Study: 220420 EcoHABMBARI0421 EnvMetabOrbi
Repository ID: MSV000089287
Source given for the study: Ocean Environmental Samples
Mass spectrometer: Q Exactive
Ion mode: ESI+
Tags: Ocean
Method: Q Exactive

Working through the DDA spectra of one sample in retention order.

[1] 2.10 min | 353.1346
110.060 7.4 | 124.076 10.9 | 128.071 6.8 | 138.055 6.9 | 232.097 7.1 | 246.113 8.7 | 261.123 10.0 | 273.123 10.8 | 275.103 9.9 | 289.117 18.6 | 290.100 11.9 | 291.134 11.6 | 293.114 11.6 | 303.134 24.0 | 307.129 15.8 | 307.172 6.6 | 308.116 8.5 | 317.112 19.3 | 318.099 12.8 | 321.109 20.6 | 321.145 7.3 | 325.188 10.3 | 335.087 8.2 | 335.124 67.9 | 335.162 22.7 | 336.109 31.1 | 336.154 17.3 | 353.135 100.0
Best ion formula, uncertain: C16H21N2O7+.
Assigned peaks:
  353.135 C16H21N2O7+ precursor
  336.109 C16H18NO7+ (loss of NH3)
  335.124 C16H19N2O6+ (loss of H2O)
  321.109 C15H17N2O6+ (loss of CH4O)
  307.129 C15H19N2O5+ (loss of CH2O2)
  293.114 C14H17N2O5+ (loss of C2H4O2)
  291.134 C15H19N2O4+ (loss of CH2O3)
  289.117 C12H19NO7+•
  275.103 C14H15N2O4+ (loss of C2H6O3)
  273.123 C15H17N2O3+ (loss of CH4O4)
  261.123 C14H17N2O3+ (loss of C2H4O4)
  246.113 C14H16NO3+
  232.097 C13H14NO3+
  138.055 C7H8NO2+
  128.071 C6H10NO2+
  124.076 C7H10NO+
  110.060 C6H8NO+

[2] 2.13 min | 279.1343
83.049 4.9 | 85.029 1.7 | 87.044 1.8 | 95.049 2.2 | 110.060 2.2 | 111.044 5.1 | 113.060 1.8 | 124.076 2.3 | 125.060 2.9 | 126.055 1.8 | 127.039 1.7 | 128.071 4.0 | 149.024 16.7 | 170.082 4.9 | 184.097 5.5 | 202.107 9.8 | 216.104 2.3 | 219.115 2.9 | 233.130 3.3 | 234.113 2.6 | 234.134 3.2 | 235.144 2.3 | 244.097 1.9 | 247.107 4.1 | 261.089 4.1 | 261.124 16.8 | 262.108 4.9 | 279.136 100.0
Composition C14H19N2O4+; not identified further.
Assigned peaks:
  279.136 C14H19N2O4+ precursor
  262.108 C14H16NO4+ (loss of NH3)
  261.124 C14H17N2O3+ (loss of H2O)
  244.097 C14H14NO3+ (loss of H2O + NH3)
  235.144 C13H19N2O2+ (loss of CO2)
  234.113 C13H16NO3+ (loss of CH3NO)
  202.107 C9H16NO4+ (loss of C5H3N)
  184.097 C9H14NO3+ (loss of C5H5NO)
  170.082 C8H12NO3+
  149.024 C8H5O3+
  128.071 C6H10NO2+
  127.039 C6H7O3+
  126.055 C6H8NO2+
  125.060 C7H9O2+
  124.076 C7H10NO+
  113.060 C6H9O2+
  111.044 C6H7O2+
  110.060 C6H8NO+
  95.049 C6H7O+
  87.044 C4H7O2+
  85.029 C4H5O2+
  83.049 C5H7O+

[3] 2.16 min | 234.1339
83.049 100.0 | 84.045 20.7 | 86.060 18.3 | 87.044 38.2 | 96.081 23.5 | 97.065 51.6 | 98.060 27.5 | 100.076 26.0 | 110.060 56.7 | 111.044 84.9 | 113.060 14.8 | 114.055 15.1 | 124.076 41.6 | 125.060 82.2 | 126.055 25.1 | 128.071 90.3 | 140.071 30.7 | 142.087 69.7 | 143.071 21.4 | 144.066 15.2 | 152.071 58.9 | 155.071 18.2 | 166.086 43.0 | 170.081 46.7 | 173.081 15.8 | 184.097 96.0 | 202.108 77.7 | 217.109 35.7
Composition C10H20NO5+; not identified further. Class: Organooxygen compounds.
Assigned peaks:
  202.108 C9H16NO4+ (loss of CH4O)
  184.097 C9H14NO3+ (loss of CH6O2)
  173.081 C8H13O4+ (loss of C2H7NO)
  170.081 C8H12NO3+ (loss of C2H8O2)
  166.086 C9H12NO2+ (loss of CH8O3)
  155.071 C8H11O3+ (loss of C2H9NO2)
  152.071 C8H10NO2+ (loss of C2H10O3)
  144.066 C6H10NO3+ (loss of C4H10O2)
  143.071 C7H11O3+ (loss of C3H9NO2)
  142.087 C7H12NO2+ (loss of C3H8O3)
  140.071 C7H10NO2+ (loss of C3H10O3)
  128.071 C6H10NO2+
  126.055 C6H8NO2+
  125.060 C7H9O2+
  124.076 C7H10NO+
  114.055 C5H8NO2+
  113.060 C6H9O2+
  111.044 C6H7O2+
  110.060 C6H8NO+
  100.076 C5H10NO+
  98.060 C5H8NO+
  97.065 C6H9O+
  96.081 C6H10N+
  87.044 C4H7O2+
  86.060 C4H8NO+
  84.045 C4H6NO+
  83.049 C5H7O+

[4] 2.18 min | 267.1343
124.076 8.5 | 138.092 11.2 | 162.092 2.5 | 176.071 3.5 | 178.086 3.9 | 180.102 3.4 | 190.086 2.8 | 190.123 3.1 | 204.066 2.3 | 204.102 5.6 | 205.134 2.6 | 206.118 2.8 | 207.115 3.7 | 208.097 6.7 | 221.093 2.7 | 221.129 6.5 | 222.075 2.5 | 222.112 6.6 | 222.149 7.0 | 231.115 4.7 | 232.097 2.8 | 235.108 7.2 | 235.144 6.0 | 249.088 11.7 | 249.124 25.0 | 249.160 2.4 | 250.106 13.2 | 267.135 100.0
Composition C13H19N2O4+; not identified further.
Assigned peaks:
  267.135 C13H19N2O4+ precursor
  249.124 C13H17N2O3+ (loss of H2O)
  235.108 C12H15N2O3+ (loss of CH4O)
  232.097 C13H14NO3+ (loss of H2O + NH3)
  222.112 C12H16NO3+ (loss of CH3NO)
  221.129 C12H17N2O2+ (loss of CH2O2)
  221.093 C11H13N2O3+ (loss of C2H6O)
  208.097 C11H14NO3+ (loss of C2H5NO)
  206.118 C12H16NO2+ (loss of CH3NO2)
  205.134 C12H17N2O+ (loss of CH2O3)
  204.102 C12H14NO2+ (loss of CH5NO2)
  204.066 C11H10NO3+ (loss of C2H9NO)
  190.123 C12H16NO+ (loss of CH3NO3)
  190.086 C11H12NO2+ (loss of C2H7NO2)
  180.102 C10H14NO2+ (loss of C3H5NO2)
  178.086 C10H12NO2+ (loss of C3H7NO2)
  176.071 C10H10NO2+ (loss of C3H9NO2)
  162.092 C10H12NO+
  138.092 C8H12NO+
  124.076 C7H10NO+

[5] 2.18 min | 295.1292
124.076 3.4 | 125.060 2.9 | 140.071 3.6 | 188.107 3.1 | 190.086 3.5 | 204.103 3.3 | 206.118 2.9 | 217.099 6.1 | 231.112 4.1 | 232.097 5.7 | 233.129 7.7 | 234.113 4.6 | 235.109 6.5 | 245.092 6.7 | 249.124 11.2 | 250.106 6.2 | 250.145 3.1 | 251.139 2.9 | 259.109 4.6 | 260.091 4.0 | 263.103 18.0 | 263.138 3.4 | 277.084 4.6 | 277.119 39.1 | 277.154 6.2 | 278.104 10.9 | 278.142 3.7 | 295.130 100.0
Composition C14H19N2O5+; not identified further.
Assigned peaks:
  295.130 C14H19N2O5+ precursor
  278.104 C14H16NO5+ (loss of NH3)
  277.119 C14H17N2O4+ (loss of H2O)
  263.103 C13H15N2O4+ (loss of CH4O)
  259.109 C14H15N2O3+ (loss of 2 H2O)
  251.139 C13H19N2O3+ (loss of CO2)
  249.124 C13H17N2O3+ (loss of CH2O2)
  245.092 C13H13N2O3+ (loss of CH6O2)
  234.113 C13H16NO3+ (loss of CH3NO2)
  233.129 C13H17N2O2+ (loss of CH2O3)
  232.097 C13H14NO3+ (loss of CH5NO2)
  231.112 C13H15N2O2+ (loss of CH2O2 + H2O)
  206.118 C12H16NO2+ (loss of C2H3NO3)
  204.103 C12H14NO2+ (loss of C2H5NO3)
  190.086 C11H12NO2+
  188.107 C12H14NO+
  140.071 C7H10NO2+
  125.060 C7H9O2+
  124.076 C7H10NO+

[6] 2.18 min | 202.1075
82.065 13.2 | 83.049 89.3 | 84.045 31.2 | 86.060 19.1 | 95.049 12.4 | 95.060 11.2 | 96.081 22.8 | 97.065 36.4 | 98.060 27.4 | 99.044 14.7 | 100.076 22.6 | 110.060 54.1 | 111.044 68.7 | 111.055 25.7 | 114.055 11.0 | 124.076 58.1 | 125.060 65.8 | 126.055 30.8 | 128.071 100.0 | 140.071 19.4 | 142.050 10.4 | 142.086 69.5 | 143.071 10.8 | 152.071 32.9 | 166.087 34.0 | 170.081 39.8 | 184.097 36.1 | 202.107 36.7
Composition C9H16NO4+; not identified further. May be an in-source fragment.
Assigned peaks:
  202.107 C9H16NO4+ precursor
  184.097 C9H14NO3+ (loss of H2O)
  170.081 C8H12NO3+ (loss of CH4O)
  166.087 C9H12NO2+ (loss of 2 H2O)
  152.071 C8H10NO2+ (loss of CH6O2)
  143.071 C7H11O3+ (loss of C2H5NO)
  142.086 C7H12NO2+ (loss of C2H4O2)
  142.050 C6H8NO3+ (loss of C3H8O)
  140.071 C7H10NO2+ (loss of C2H6O2)
  128.071 C6H10NO2+ (loss of C3H6O2)
  126.055 C6H8NO2+ (loss of C3H8O2)
  125.060 C7H9O2+ (loss of C2H7NO2)
  124.076 C7H10NO+ (loss of C2H6O3)
  114.055 C5H8NO2+ (loss of C4H8O2)
  111.044 C6H7O2+ (loss of C3H9NO2)
  110.060 C6H8NO+ (loss of C3H8O3)
  100.076 C5H10NO+
  99.044 C5H7O2+
  98.060 C5H8NO+
  97.065 C6H9O+
  96.081 C6H10N+
  95.049 C6H7O+
  86.060 C4H8NO+
  84.045 C4H6NO+
  83.049 C5H7O+
  82.065 C5H8N+

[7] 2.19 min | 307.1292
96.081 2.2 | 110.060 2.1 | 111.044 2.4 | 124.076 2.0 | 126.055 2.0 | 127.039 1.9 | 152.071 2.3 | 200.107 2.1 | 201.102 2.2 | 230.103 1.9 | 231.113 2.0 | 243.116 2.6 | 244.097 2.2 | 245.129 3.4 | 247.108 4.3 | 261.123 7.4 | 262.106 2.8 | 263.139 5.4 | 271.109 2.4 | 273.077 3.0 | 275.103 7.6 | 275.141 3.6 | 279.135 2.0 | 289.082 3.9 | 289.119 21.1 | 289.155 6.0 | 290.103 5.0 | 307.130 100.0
Composition C15H19N2O5+; not identified further.
Assigned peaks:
  307.130 C15H19N2O5+ precursor
  290.103 C15H16NO5+ (loss of NH3)
  289.119 C15H17N2O4+ (loss of H2O)
  279.135 C14H19N2O4+ (loss of CO)
  275.103 C14H15N2O4+ (loss of CH4O)
  271.109 C15H15N2O3+ (loss of 2 H2O)
  263.139 C14H19N2O3+ (loss of CO2)
  261.123 C14H17N2O3+ (loss of CH2O2)
  247.108 C13H15N2O3+ (loss of C2H4O2)
  245.129 C14H17N2O2+ (loss of CH2O3)
  244.097 C14H14NO3+ (loss of CH5NO2)
  231.113 C13H15N2O2+ (loss of C2H4O3)
  230.103 C10H16NO5+ (loss of C5H3N)
  201.102 C12H13N2O+
  200.107 C13H14NO+
  152.071 C8H10NO2+
  127.039 C6H7O3+
  126.055 C6H8NO2+
  124.076 C7H10NO+
  111.044 C6H7O2+
  110.060 C6H8NO+
  96.081 C6H10N+

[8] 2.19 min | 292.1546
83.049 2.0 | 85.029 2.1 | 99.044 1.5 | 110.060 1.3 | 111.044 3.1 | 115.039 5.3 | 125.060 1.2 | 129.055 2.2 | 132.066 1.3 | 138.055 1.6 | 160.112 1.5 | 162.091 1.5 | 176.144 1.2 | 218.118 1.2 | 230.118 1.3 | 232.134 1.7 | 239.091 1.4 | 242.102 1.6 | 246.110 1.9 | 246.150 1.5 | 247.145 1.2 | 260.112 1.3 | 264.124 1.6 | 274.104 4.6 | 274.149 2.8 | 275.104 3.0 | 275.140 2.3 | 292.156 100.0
Composition C16H22NO4+; not identified further.
Assigned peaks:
  292.156 C16H22NO4+ precursor
  264.124 C14H18NO4+ (loss of C2H4)
  246.150 C15H20NO2+ (loss of CH2O2)
  230.118 C14H16NO2+ (loss of C2H6O2)
  218.118 C13H16NO2+ (loss of C3H6O2)
  176.144 C12H18N+
  162.091 C10H12NO+
  160.112 C11H14N+
  138.055 C7H8NO2+
  132.066 C5H10NO3+
  129.055 C6H9O3+
  125.060 C7H9O2+
  115.039 C5H7O3+
  111.044 C6H7O2+
  110.060 C6H8NO+
  99.044 C5H7O2+
  85.029 C4H5O2+
  83.049 C5H7O+

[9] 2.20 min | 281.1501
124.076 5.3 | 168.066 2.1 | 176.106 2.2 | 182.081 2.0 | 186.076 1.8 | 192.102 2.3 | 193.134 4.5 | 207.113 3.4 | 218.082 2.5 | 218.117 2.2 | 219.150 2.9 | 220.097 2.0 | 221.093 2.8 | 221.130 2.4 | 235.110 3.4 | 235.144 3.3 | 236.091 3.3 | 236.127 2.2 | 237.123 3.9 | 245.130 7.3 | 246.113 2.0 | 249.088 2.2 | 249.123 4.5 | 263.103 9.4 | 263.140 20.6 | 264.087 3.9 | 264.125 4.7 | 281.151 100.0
Composition C14H21N2O4+; not identified further.
Assigned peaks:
  281.151 C14H21N2O4+ precursor
  263.140 C14H19N2O3+ (loss of H2O)
  249.123 C13H17N2O3+ (loss of CH4O)
  246.113 C14H16NO3+ (loss of H2O + NH3)
  245.130 C14H17N2O2+ (loss of 2 H2O)
  237.123 C12H17N2O3+ (loss of C2H4O)
  236.091 C12H14NO4+ (loss of C2H7N)
  235.144 C13H19N2O2+ (loss of CH2O2)
  220.097 C12H14NO3+ (loss of C2H7NO)
  219.150 C13H19N2O+ (loss of CH2O3)
  218.117 C13H16NO2+ (loss of CH5NO2)
  218.082 C12H12NO3+ (loss of C2H9NO)
  207.113 C11H15N2O2+ (loss of C3H6O2)
  193.134 C11H17N2O+ (loss of C3H4O3)
  192.102 C11H14NO2+ (loss of C3H7NO2)
  186.076 C8H12NO4+ (loss of C6H9N)
  182.081 C9H12NO3+ (loss of C5H9NO)
  176.106 C11H14NO+
  168.066 C8H10NO3+
  124.076 C7H10NO+

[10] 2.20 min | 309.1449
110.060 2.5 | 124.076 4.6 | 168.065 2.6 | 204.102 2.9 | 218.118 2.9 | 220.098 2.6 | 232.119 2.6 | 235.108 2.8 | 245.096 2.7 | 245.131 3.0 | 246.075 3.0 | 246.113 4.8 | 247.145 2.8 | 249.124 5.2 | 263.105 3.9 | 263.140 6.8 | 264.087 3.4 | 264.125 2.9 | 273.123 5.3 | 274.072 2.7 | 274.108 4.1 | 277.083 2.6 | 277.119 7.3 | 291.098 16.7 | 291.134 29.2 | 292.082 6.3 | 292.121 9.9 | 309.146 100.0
Composition C15H21N2O5+; not identified further.
Assigned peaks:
  309.146 C15H21N2O5+ precursor
  291.134 C15H19N2O4+ (loss of H2O)
  277.119 C14H17N2O4+ (loss of CH4O)
  274.108 C15H16NO4+ (loss of H2O + NH3)
  273.123 C15H17N2O3+ (loss of 2 H2O)
  264.087 C13H14NO5+ (loss of C2H7N)
  263.140 C14H19N2O3+ (loss of CH2O2)
  249.124 C13H17N2O3+ (loss of C2H4O2)
  247.145 C14H19N2O2+ (loss of CH2O3)
  246.113 C14H16NO3+ (loss of CH5NO2)
  246.075 C13H12NO4+ (loss of C2H9NO)
  235.108 C12H15N2O3+ (loss of C3H6O2)
  232.119 C10H18NO5+ (loss of C5H3N)
  220.098 C12H14NO3+ (loss of C3H7NO2)
  218.118 C13H16NO2+ (loss of C2H5NO3)
  204.102 C12H14NO2+
  168.065 C8H10NO3+
  124.076 C7H10NO+
  110.060 C6H8NO+

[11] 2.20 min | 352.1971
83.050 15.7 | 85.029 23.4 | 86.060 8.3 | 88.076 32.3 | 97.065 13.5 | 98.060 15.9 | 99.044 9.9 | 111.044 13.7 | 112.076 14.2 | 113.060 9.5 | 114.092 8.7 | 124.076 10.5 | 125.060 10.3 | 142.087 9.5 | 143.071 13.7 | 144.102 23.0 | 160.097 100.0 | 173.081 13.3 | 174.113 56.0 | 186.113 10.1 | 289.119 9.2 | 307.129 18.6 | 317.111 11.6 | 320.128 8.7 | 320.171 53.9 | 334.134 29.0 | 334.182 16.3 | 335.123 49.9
C15H30NO8+; most likely C15H29NO8 as [M+H]+. No structure assigned. Class: Organooxygen compounds.
Assigned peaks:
  320.171 C14H26NO7+ (loss of CH4O)
  186.113 C9H16NO3+
  174.113 C8H16NO3+
  173.081 C8H13O4+
  160.097 C7H14NO3+
  144.102 C7H14NO2+
  143.071 C7H11O3+
  142.087 C7H12NO2+
  125.060 C7H9O2+
  124.076 C7H10NO+
  114.092 C6H12NO+
  113.060 C6H9O2+
  112.076 C6H10NO+
  111.044 C6H7O2+
  99.044 C5H7O2+
  98.060 C5H8NO+
  97.065 C6H9O+
  88.076 C4H10NO+
  86.060 C4H8NO+
  85.029 C4H5O2+
  83.050 C5H7O+

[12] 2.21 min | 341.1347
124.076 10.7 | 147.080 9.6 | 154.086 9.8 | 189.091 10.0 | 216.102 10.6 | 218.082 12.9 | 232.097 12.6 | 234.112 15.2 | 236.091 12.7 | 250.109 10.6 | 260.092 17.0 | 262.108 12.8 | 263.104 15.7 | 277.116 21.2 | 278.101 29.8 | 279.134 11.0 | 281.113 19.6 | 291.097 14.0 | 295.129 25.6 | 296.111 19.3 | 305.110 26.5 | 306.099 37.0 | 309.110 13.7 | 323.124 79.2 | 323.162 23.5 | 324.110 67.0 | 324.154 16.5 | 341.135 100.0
Composition C15H21N2O7+; not identified further.
Assigned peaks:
  341.135 C15H21N2O7+ precursor
  323.124 C15H19N2O6+ (loss of H2O)
  295.129 C14H19N2O5+ (loss of CH2O2)
  291.097 C14H15N2O5+ (loss of CH6O2)
  281.113 C13H17N2O5+ (loss of C2H4O2)
  279.134 C14H19N2O4+ (loss of CH2O3)
  262.108 C14H16NO4+ (loss of CH5NO3)
  260.092 C14H14NO4+ (loss of CH7NO3)
  250.109 C13H16NO4+ (loss of C2H5NO3)
  234.112 C13H16NO3+
  232.097 C13H14NO3+
  218.082 C12H12NO3+
  216.102 C13H14NO2+
  189.091 C12H13O2+
  154.086 C8H12NO2+
  147.080 C10H11O+
  124.076 C7H10NO+

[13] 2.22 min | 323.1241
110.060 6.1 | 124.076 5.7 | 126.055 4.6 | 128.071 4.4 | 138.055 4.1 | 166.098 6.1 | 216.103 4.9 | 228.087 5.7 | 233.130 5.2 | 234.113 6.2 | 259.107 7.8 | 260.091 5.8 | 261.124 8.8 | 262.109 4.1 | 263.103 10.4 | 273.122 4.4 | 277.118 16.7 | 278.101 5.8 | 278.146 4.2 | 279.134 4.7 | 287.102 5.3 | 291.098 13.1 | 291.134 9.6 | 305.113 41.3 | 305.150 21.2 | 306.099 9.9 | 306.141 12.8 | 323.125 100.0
Composition C15H19N2O6+; not identified further.
Assigned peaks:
  323.125 C15H19N2O6+ precursor
  305.113 C15H17N2O5+ (loss of H2O)
  291.098 C14H15N2O5+ (loss of CH4O)
  279.134 C14H19N2O4+ (loss of CO2)
  277.118 C14H17N2O4+ (loss of CH2O2)
  263.103 C13H15N2O4+ (loss of C2H4O2)
  261.124 C14H17N2O3+ (loss of CH2O3)
  259.107 C14H15N2O3+ (loss of CH2O2 + H2O)
  234.113 C13H16NO3+ (loss of C2H3NO3)
  233.130 C13H17N2O2+ (loss of C2H2O4)
  228.087 C10H14NO5+ (loss of C5H5NO)
  216.103 C13H14NO2+
  138.055 C7H8NO2+
  128.071 C6H10NO2+
  126.055 C6H8NO2+
  124.076 C7H10NO+
  110.060 C6H8NO+

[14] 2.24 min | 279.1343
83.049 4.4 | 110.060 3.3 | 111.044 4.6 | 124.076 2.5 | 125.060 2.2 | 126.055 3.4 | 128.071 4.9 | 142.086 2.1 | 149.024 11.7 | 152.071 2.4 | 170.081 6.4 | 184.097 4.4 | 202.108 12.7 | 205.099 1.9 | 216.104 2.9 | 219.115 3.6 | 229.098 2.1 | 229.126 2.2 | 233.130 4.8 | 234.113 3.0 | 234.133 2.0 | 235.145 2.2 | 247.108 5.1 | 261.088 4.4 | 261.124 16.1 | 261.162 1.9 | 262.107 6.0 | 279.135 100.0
Composition C14H19N2O4+; not identified further.
Assigned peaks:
  279.135 C14H19N2O4+ precursor
  262.107 C14H16NO4+ (loss of NH3)
  261.124 C14H17N2O3+ (loss of H2O)
  247.108 C13H15N2O3+ (loss of CH4O)
  235.145 C13H19N2O2+ (loss of CO2)
  234.113 C13H16NO3+ (loss of CH3NO)
  229.098 C13H13N2O2+ (loss of CH6O2)
  202.108 C9H16NO4+ (loss of C5H3N)
  184.097 C9H14NO3+ (loss of C5H5NO)
  170.081 C8H12NO3+
  152.071 C8H10NO2+
  149.024 C8H5O3+
  142.086 C7H12NO2+
  128.071 C6H10NO2+
  126.055 C6H8NO2+
  125.060 C7H9O2+
  124.076 C7H10NO+
  111.044 C6H7O2+
  110.060 C6H8NO+
  83.049 C5H7O+

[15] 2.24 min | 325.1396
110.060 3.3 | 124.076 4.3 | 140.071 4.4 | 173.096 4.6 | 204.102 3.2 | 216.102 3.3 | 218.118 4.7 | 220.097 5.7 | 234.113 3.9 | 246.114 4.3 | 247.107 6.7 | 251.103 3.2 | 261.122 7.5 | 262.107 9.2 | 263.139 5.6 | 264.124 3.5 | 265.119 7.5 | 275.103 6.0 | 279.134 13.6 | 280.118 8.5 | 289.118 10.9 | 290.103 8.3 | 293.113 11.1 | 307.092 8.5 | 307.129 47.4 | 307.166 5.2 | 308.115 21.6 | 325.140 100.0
Composition C15H21N2O6+; not identified further.
Assigned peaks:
  325.140 C15H21N2O6+ precursor
  307.129 C15H19N2O5+ (loss of H2O)
  293.113 C14H17N2O5+ (loss of CH4O)
  290.103 C15H16NO5+ (loss of H2O + NH3)
  289.118 C15H17N2O4+ (loss of 2 H2O)
  280.118 C14H18NO5+ (loss of CH3NO)
  279.134 C14H19N2O4+ (loss of CH2O2)
  275.103 C14H15N2O4+ (loss of CH6O2)
  265.119 C13H17N2O4+ (loss of C2H4O2)
  264.124 C14H18NO4+ (loss of CH3NO2)
  263.139 C14H19N2O3+ (loss of CH2O3)
  262.107 C14H16NO4+ (loss of CH5NO2)
  251.103 C12H15N2O4+ (loss of C3H6O2)
  247.107 C13H15N2O3+ (loss of C2H6O3)
  234.113 C13H16NO3+ (loss of C2H5NO3)
  220.097 C12H14NO3+
  218.118 C13H16NO2+
  216.102 C13H14NO2+
  204.102 C12H14NO2+
  173.096 C12H13O+
  140.071 C7H10NO2+
  124.076 C7H10NO+
  110.060 C6H8NO+

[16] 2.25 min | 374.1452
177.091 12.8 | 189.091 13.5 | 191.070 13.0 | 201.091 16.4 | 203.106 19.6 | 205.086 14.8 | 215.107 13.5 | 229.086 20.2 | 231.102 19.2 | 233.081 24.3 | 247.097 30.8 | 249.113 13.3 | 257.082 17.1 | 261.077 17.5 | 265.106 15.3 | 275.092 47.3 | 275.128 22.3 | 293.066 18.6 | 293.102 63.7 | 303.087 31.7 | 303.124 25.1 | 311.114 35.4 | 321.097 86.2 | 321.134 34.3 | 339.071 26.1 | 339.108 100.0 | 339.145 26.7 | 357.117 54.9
C16H24NO9+; most likely C16H20O9 as [M+NH4]+. No structure assigned.
Assigned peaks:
  339.108 C16H19O8+ (loss of H2O + NH3)
  321.097 C16H17O7+ (loss of 2 H2O + NH3)
  311.114 C15H19O7+ (loss of CH5NO2)
  303.087 C16H15O6+ (loss of H9NO3)
  293.102 C15H17O6+ (loss of CH7NO3)
  293.066 C14H13O7+ (loss of C2H11NO2)
  275.092 C15H15O5+ (loss of CH9NO4)
  261.077 C14H13O5+
  257.082 C15H13O4+
  249.113 C14H17O4+
  247.097 C14H15O4+
  233.081 C13H13O4+
  231.102 C14H15O3+
  229.086 C14H13O3+
  215.107 C14H15O2+
  205.086 C12H13O3+
  203.106 C13H15O2+
  201.091 C13H13O2+
  191.070 C11H11O3+
  189.091 C12H13O2+
  177.091 C11H13O2+

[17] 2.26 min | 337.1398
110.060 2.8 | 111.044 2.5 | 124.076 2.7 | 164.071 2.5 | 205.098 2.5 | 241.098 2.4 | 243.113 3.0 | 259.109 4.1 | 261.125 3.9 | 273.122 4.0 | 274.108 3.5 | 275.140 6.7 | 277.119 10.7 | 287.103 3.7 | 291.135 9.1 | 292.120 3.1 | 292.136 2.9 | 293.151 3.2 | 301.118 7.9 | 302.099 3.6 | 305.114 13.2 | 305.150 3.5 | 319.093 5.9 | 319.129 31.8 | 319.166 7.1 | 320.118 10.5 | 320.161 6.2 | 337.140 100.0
Composition C16H21N2O6+; not identified further.
Assigned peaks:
  337.140 C16H21N2O6+ precursor
  319.129 C16H19N2O5+ (loss of H2O)
  305.114 C15H17N2O5+ (loss of CH4O)
  301.118 C16H17N2O4+ (loss of 2 H2O)
  293.151 C15H21N2O4+ (loss of CO2)
  291.135 C15H19N2O4+ (loss of CH2O2)
  287.103 C15H15N2O4+ (loss of CH6O2)
  277.119 C14H17N2O4+ (loss of C2H4O2)
  275.140 C15H19N2O3+ (loss of CH2O3)
  274.108 C15H16NO4+ (loss of CH5NO2)
  243.113 C14H15N2O2+ (loss of C2H6O4)
  241.098 C14H13N2O2+ (loss of C2H8O4)
  205.098 C11H13N2O2+
  164.071 C9H10NO2+
  124.076 C7H10NO+
  111.044 C6H7O2+
  110.060 C6H8NO+

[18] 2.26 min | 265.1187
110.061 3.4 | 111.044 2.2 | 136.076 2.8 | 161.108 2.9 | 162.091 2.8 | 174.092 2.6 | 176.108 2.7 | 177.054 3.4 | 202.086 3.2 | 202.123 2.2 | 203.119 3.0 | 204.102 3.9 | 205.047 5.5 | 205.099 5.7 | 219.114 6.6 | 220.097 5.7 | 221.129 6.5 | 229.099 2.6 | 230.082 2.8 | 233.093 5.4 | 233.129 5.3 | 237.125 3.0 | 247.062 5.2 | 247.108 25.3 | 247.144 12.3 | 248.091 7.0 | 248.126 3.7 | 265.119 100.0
Composition C13H17N2O4+; not identified further.
Assigned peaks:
  265.119 C13H17N2O4+ precursor
  248.091 C13H14NO4+ (loss of NH3)
  247.108 C13H15N2O3+ (loss of H2O)
  233.093 C12H13N2O3+ (loss of CH4O)
  230.082 C13H12NO3+ (loss of H2O + NH3)
  221.129 C12H17N2O2+ (loss of CO2)
  220.097 C12H14NO3+ (loss of CH3NO)
  204.102 C12H14NO2+ (loss of CH3NO2)
  202.086 C12H12NO2+ (loss of CH5NO2)
  177.054 C10H9O3+ (loss of C3H8N2O)
  176.108 C11H14NO+ (loss of C2H3NO3)
  174.092 C11H12NO+ (loss of C2H5NO3)
  162.091 C10H12NO+
  161.108 C10H13N2+
  136.076 C8H10NO+
  111.044 C6H7O2+
  110.061 C6H8NO+

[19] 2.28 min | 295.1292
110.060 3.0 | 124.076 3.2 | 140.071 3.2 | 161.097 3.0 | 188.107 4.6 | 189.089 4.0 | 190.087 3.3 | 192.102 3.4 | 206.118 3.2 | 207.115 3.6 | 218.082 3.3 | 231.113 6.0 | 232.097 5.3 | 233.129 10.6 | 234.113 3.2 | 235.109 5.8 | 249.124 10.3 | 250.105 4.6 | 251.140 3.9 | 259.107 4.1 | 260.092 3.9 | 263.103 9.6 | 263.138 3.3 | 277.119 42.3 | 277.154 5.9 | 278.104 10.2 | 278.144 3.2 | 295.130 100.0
Composition C14H19N2O5+; not identified further.
Assigned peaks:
  295.130 C14H19N2O5+ precursor
  277.119 C14H17N2O4+ (loss of H2O)
  263.103 C13H15N2O4+ (loss of CH4O)
  260.092 C14H14NO4+ (loss of H2O + NH3)
  259.107 C14H15N2O3+ (loss of 2 H2O)
  251.140 C13H19N2O3+ (loss of CO2)
  249.124 C13H17N2O3+ (loss of CH2O2)
  235.109 C12H15N2O3+ (loss of C2H4O2)
  234.113 C13H16NO3+ (loss of CH3NO2)
  233.129 C13H17N2O2+ (loss of CH2O3)
  232.097 C13H14NO3+ (loss of CH5NO2)
  231.113 C13H15N2O2+ (loss of CH2O2 + H2O)
  218.082 C12H12NO3+ (loss of C2H7NO2)
  206.118 C12H16NO2+ (loss of C2H3NO3)
  192.102 C11H14NO2+
  190.087 C11H12NO2+
  188.107 C12H14NO+
  161.097 C11H13O+
  140.071 C7H10NO2+
  124.076 C7H10NO+
  110.060 C6H8NO+

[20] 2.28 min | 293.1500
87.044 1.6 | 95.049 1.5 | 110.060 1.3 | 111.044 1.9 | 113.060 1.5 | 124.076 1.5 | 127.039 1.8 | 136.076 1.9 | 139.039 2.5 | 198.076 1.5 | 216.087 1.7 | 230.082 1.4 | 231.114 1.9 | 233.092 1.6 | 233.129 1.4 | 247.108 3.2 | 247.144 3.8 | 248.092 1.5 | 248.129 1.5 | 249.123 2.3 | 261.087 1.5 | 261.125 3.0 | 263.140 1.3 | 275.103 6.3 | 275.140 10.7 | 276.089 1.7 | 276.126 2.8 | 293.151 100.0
Composition C15H21N2O4+; not identified further.
Assigned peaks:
  293.151 C15H21N2O4+ precursor
  275.140 C15H19N2O3+ (loss of H2O)
  263.140 C14H19N2O3+ (loss of CH2O)
  249.123 C13H17N2O3+ (loss of C2H4O)
  248.129 C14H18NO3+ (loss of CH3NO)
  248.092 C13H14NO4+ (loss of C2H7N)
  247.144 C14H19N2O2+ (loss of CH2O2)
  247.108 C13H15N2O3+ (loss of C2H6O)
  233.129 C13H17N2O2+ (loss of C2H4O2)
  233.092 C12H13N2O3+ (loss of C3H8O)
  230.082 C13H12NO3+ (loss of C2H9NO)
  198.076 C9H12NO4+ (loss of C6H9N)
  139.039 C7H7O3+
  136.076 C8H10NO+
  127.039 C6H7O3+
  124.076 C7H10NO+
  113.060 C6H9O2+
  111.044 C6H7O2+
  110.060 C6H8NO+
  95.049 C6H7O+
  87.044 C4H7O2+

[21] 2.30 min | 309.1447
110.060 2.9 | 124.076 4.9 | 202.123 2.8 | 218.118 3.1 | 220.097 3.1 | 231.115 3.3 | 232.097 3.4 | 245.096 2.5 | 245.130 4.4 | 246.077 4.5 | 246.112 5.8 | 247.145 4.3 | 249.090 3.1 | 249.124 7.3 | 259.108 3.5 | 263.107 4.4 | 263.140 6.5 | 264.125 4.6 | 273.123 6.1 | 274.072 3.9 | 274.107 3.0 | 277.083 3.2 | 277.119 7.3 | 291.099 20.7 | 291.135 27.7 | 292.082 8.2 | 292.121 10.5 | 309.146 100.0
Composition C15H21N2O5+; not identified further.
Assigned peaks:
  309.146 C15H21N2O5+ precursor
  291.135 C15H19N2O4+ (loss of H2O)
  277.119 C14H17N2O4+ (loss of CH4O)
  274.107 C15H16NO4+ (loss of H2O + NH3)
  273.123 C15H17N2O3+ (loss of 2 H2O)
  263.140 C14H19N2O3+ (loss of CH2O2)
  259.108 C14H15N2O3+ (loss of CH6O2)
  249.124 C13H17N2O3+ (loss of C2H4O2)
  247.145 C14H19N2O2+ (loss of CH2O3)
  246.112 C14H16NO3+ (loss of CH5NO2)
  246.077 C13H12NO4+ (loss of C2H9NO)
  232.097 C13H14NO3+ (loss of C2H7NO2)
  220.097 C12H14NO3+ (loss of C3H7NO2)
  218.118 C13H16NO2+ (loss of C2H5NO3)
  202.123 C13H16NO+
  124.076 C7H10NO+
  110.060 C6H8NO+

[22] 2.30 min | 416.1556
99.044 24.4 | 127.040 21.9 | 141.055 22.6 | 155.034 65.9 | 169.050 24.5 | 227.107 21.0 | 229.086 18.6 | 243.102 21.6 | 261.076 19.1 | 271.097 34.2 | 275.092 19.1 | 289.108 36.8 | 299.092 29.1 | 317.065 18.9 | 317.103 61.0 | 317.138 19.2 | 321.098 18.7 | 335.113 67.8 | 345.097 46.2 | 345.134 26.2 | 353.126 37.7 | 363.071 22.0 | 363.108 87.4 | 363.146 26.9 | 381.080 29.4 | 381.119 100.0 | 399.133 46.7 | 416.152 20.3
C18H26NO10+; most likely C18H22O10 as [M+NH4]+. No structure assigned.
Assigned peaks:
  416.152 C18H26NO10+ precursor
  381.119 C18H21O9+ (loss of H2O + NH3)
  363.108 C18H19O8+ (loss of 2 H2O + NH3)
  345.097 C18H17O7+ (loss of H9NO3)
  335.113 C17H19O7+ (loss of CH7NO3)
  321.098 C16H17O7+ (loss of C2H9NO3)
  317.103 C17H17O6+ (loss of CH9NO4)
  317.065 C16H13O7+ (loss of C2H13NO3)
  299.092 C17H15O5+
  289.108 C16H17O5+
  275.092 C15H15O5+
  271.097 C16H15O4+
  243.102 C15H15O3+
  227.107 C15H15O2+
  169.050 C8H9O4+
  155.034 C7H7O4+
  141.055 C7H9O3+
  127.040 C6H7O3+
  99.044 C5H7O2+
